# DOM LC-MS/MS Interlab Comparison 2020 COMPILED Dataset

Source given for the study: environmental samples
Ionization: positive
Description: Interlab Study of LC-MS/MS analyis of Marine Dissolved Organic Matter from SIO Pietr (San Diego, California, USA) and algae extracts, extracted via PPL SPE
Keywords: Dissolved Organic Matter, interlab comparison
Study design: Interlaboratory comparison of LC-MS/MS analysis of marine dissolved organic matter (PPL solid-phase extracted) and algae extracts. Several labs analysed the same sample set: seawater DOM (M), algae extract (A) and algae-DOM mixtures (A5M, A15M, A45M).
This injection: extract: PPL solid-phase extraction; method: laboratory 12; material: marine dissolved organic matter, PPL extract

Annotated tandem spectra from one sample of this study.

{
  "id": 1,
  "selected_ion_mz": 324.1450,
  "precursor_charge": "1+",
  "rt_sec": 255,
  "peaks": [[124.0760, 238, "C7H10NO+"], [173.0966, 241, "C12H13O+"], [246.1133, 220, "C14H16NO3+ (loss of C2H6O3)"], [264.1210, 204], [273.1250, 184], [278.1399, 209, "C15H20NO4+ (loss of CH2O2)"], [291.1341, 277], [292.0816, 184], [293.1137, 245], [305.1485, 199], [306.0973, 236], [306.1338, 501, "C16H20NO5+ (loss of H2O)"], [307.1277, 331], [324.1455, 999, "precursor"]]
}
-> Ion formula C16H22NO6+; adduct and structure open.

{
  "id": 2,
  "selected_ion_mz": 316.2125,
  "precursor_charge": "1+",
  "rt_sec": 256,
  "peaks": [[62.0610, 66, "C2H8NO+"], [69.0343, 49, "C4H5O+"], [81.0706, 89, "C6H9+"], [83.0498, 52, "C5H7O+"], [84.0816, 58, "C5H10N+"], [86.0972, 83, "C5H12N+"], [95.0861, 48, "C7H11+"], [102.0919, 999, "C5H12NO+"], [109.1017, 47, "C8H13+"], [115.0394, 73, "C5H7O3+"], [119.0861, 46, "C9H11+"], [123.1171, 241, "C9H15+"], [299.1028, 51], [299.1326, 59]]
}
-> Likely formula C16H29NO5 ([M+H]+, ion C16H30NO5+). Likely class: Fatty Acyls.
Possible structures for C16H29NO5 [M+H]+ (probability): COC(=O)CCC(=O)OCCN1C(C)(C)CC(O)CC1(C)C (10%); CC1(C)CC(OC(=O)CCCC(=O)O)CC(C)(C)N1CCO (in silico) (4%); COC(=O)CCC(=O)OC1CC(C)(C)N(CCO)C(C)(C)C1 (in silico) (4%); something else (82%)

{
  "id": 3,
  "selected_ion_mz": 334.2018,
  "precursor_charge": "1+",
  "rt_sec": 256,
  "peaks": [[105.0703, 7, "C8H9+"], [124.1129, 15, "C8H14N+"], [176.1431, 19, "C12H18N+"], [182.1180, 7, "C10H16NO2+"], [190.1589, 7, "C13H20N+"], [244.2055, 8], [290.2108, 10], [303.1330, 29], [316.1216, 8], [316.1909, 112, "C19H26NO3+ (loss of H2O)"], [317.1114, 10], [317.1485, 13], [317.1932, 21], [334.2014, 999, "precursor"]]
}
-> Likely formula C19H27NO4 ([M+H]+, ion C19H28NO4+).
Possible structures for C19H27NO4 [M+H]+ (probability): Drotebanol, COc1ccc2c(c1OC)C13CCN(C)C(C2)C1(O)CCC(O)C3 (50%); Methiosetin, CC(O)C1C(=O)C(=C(O)C2C(C)C=CC3CCCCC32)C(=O)N1C (12%); something else (38%)

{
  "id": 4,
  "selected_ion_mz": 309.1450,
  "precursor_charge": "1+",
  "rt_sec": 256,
  "peaks": [[84.0452, 195, "C4H6NO+"], [86.0972, 450, "C5H12N+"], [120.0811, 999, "C8H10N+"], [121.0652, 78, "C8H9O+"], [136.0757, 164, "C8H10NO+"], [179.0700, 132, "C10H11O3+"], [180.1020, 457, "C10H14NO2+"], [196.0969, 285, "C10H14NO3+"], [246.1123, 80, "C14H16NO3+ (loss of CH5NO2)"], [277.1180, 110, "C14H17N2O4+ (loss of CH4O)"], [291.1328, 106], [291.1700, 112], [292.1185, 215, "C15H18NO5+ (loss of NH3)"], [309.1445, 400, "precursor"]]
}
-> Ion formula C15H21N2O5+; adduct and structure open. Likely class: Carboxylic acids and derivatives.

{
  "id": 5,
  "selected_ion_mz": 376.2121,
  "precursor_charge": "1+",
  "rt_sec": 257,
  "peaks": [[60.0454, 49], [69.0344, 43, "C4H5O+"], [86.0972, 98], [109.0653, 46, "C7H9O+"], [146.1174, 68], [203.1034, 52], [213.0901, 47], [285.1147, 42], [331.1242, 54], [345.1468, 62], [358.1277, 67], [359.1198, 65], [359.1638, 64], [376.2152, 999, "precursor"]]
}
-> Ion formula C21H30NO5+; adduct and structure open.

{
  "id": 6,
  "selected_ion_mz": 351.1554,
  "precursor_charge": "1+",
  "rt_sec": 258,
  "peaks": [[213.0918, 90, "C14H13O2+"], [245.1191, 93, "C15H17O3+"], [259.1061, 91, "C11H17NO6+•"], [273.1202, 89, "C12H19NO6+•"], [274.1089, 130, "C15H16NO4+ (loss of C2H7NO2)"], [288.1252, 108, "C16H18NO4+ (loss of CH5NO2)"], [291.1331, 139], [301.1196, 89, "C16H17N2O4+ (loss of CH6O2)"], [305.1470, 90], [306.1360, 127, "C16H20NO5+ (loss of CH3NO)"], [319.1293, 274, "C16H19N2O5+ (loss of CH4O)"], [333.1442, 275, "C17H21N2O5+ (loss of H2O)"], [334.1310, 295, "C17H20NO6+ (loss of NH3)"], [351.1560, 999, "precursor"]]
}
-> Ion formula C17H23N2O6+; adduct and structure open.

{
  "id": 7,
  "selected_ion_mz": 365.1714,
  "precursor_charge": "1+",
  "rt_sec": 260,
  "peaks": [[171.1165, 66, "C13H15+"], [213.0920, 72, "C14H13O2+"], [274.1072, 72, "C15H16NO4+ (loss of C3H9NO2)"], [288.1232, 80, "C16H18NO4+ (loss of C2H7NO2)"], [316.1172, 136], [319.1248, 61], [320.1499, 63, "C17H22NO5+ (loss of CH3NO)"], [333.1066, 73], [333.1442, 141, "C17H21N2O5+ (loss of CH4O)"], [334.1288, 120, "C17H20NO6+ (loss of CH5N)"], [347.1203, 100], [347.1599, 179, "C18H23N2O5+ (loss of H2O)"], [348.1448, 110, "C18H22NO6+ (loss of NH3)"], [365.1710, 999, "precursor"]]
}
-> Ion formula C18H25N2O6+; adduct and structure open.

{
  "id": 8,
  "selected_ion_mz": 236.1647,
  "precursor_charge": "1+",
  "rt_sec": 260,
  "peaks": [[86.0971, 73, "C5H12N+"], [105.0703, 131, "C8H9+"], [114.0917, 31, "C6H12NO+"], [119.0857, 25, "C9H11+"], [124.0758, 29, "C7H10NO+"], [164.1069, 29, "C10H14NO+ (loss of C4H8O)"], [176.1067, 62, "C11H14NO+ (loss of C3H8O)"], [176.1430, 20], [190.1217, 21], [192.1017, 29, "C11H14NO2+ (loss of C3H8)"], [204.1019, 168], [218.1209, 24], [218.1538, 175, "C14H20NO+ (loss of H2O)"], [236.1643, 999, "precursor"]]
}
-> Ion formula C14H22NO2+; adduct and structure open.
